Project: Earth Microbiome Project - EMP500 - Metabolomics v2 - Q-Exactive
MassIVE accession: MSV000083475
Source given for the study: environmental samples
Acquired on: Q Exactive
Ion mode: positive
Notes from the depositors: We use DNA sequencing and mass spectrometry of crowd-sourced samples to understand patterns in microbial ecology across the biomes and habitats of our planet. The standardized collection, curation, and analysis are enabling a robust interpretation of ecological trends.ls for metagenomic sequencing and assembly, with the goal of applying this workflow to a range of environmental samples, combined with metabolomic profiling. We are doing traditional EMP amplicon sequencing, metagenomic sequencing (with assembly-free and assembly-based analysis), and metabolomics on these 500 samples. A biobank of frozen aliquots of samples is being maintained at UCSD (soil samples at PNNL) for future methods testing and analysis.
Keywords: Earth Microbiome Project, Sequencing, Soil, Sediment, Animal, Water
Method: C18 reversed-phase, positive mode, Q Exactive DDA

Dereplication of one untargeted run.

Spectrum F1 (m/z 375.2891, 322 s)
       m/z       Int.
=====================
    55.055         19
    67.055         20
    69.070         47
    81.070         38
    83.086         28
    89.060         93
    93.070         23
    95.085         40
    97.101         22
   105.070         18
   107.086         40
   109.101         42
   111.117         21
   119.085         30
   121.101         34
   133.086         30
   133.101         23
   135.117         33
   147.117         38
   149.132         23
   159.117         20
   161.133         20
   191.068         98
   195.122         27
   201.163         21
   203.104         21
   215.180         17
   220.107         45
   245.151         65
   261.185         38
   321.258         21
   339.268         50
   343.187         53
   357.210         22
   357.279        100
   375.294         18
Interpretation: Composition C24H39O3+; not identified further.
Peak assignments: 357.279: C24H37O2+ (H2O lost) | 339.268: C24H35O+ (2 H2O lost) | 321.258: C24H33+ (3 H2O lost) | 261.185: C17H25O2+ | 215.180: C16H23+ | 201.163: C15H21+ | 161.133: C12H17+ | 159.117: C12H15+ | 149.132: C11H17+ | 147.117: C11H15+ | 135.117: C10H15+ | 133.101: C10H13+ | 119.085: C9H11+ | 111.117: C8H15+ | 109.101: C8H13+ | 107.086: C8H11+ | 105.070: C8H9+ | 97.101: C7H13+ | 95.085: C7H11+ | 93.070: C7H9+ | 83.086: C6H11+ | 81.070: C6H9+ | 69.070: C5H9+ | 67.055: C5H7+ | 55.055: C4H7+
Possible structures for C24H38O3 [M+H]+ (probability): CC(CCC(=O)O)C1CCC2C3C(=O)CC4CCCCC4(C)C3CCC12C: 0.08 | CC(CCC(=O)O)C1CCC2C3CCC4CCCCC4(C)C3C(=O)CC12C: 0.04 | something else: 0.88

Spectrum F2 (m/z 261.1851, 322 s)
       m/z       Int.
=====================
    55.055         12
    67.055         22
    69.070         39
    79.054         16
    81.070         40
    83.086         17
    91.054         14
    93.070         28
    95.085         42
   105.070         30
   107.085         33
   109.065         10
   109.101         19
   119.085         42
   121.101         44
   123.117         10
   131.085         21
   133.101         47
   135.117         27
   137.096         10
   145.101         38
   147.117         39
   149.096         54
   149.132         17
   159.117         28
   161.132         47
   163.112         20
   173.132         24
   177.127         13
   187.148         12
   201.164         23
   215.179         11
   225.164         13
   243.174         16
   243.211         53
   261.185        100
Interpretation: Composition C17H25O2+; not identified further.
Peak assignments: 261.185: C17H25O2+ precursor | 243.174: C17H23O+ (H2O lost) | 225.164: C17H21+ (2 H2O lost) | 215.179: C16H23+ (CH2O2 lost) | 201.164: C15H21+ (C2H4O2 lost) | 187.148: C14H19+ (C3H6O2 lost) | 177.127: C12H17O+ (C5H8O lost) | 173.132: C13H17+ (C4H8O2 lost) | 163.112: C11H15O+ (C6H10O lost) | 161.132: C12H17+ | 159.117: C12H15+ | 149.132: C11H17+ | 149.096: C10H13O+ | 147.117: C11H15+ | 145.101: C11H13+ | 137.096: C9H13O+ | 135.117: C10H15+ | 133.101: C10H13+ | 131.085: C10H11+ | 123.117: C9H15+ | 119.085: C9H11+ | 109.101: C8H13+ | 109.065: C7H9O+ | 107.085: C8H11+ | 105.070: C8H9+ | 95.085: C7H11+ | 93.070: C7H9+ | 91.054: C7H7+ | 83.086: C6H11+ | 81.070: C6H9+ | 79.054: C6H7+ | 69.070: C5H9+ | 67.055: C5H7+ | 55.055: C4H7+

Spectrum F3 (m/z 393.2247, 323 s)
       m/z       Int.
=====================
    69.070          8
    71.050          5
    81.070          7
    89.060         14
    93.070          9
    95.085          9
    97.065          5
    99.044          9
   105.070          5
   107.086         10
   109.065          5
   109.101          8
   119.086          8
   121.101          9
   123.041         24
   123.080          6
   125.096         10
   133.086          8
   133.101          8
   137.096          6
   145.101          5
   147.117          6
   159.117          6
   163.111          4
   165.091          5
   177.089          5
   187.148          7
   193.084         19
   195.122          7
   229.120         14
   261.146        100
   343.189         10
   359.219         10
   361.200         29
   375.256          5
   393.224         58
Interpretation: C20H34NaO6+; most likely C20H34O6 as [M+Na]+. No structure assigned.
Peak assignments: 393.224: C20H34NaO6+ precursor | 361.200: C19H30NaO5+ (CH4O lost) | 261.146: C14H22NaO3+ | 229.120: C13H18NaO2+ | 195.122: C8H19O5+ | 193.084: C9H14NaO3+ | 187.148: C14H19+ | 177.089: C9H14NaO2+ | 165.091: C10H13O2+ | 163.111: C11H15O+ | 159.117: C12H15+ | 147.117: C11H15+ | 145.101: C11H13+ | 137.096: C9H13O+ | 133.101: C10H13+ | 133.086: C6H13O3+ | 125.096: C8H13O+ | 123.080: C8H11O+ | 123.041: C5H8NaO2+ | 119.086: C9H11+ | 109.101: C8H13+ | 109.065: C7H9O+ | 107.086: C8H11+ | 105.070: C8H9+ | 99.044: C5H7O2+ | 97.065: C6H9O+ | 95.085: C7H11+ | 93.070: C7H9+ | 89.060: C4H9O2+ | 81.070: C6H9+ | 71.050: C4H7O+ | 69.070: C5H9+
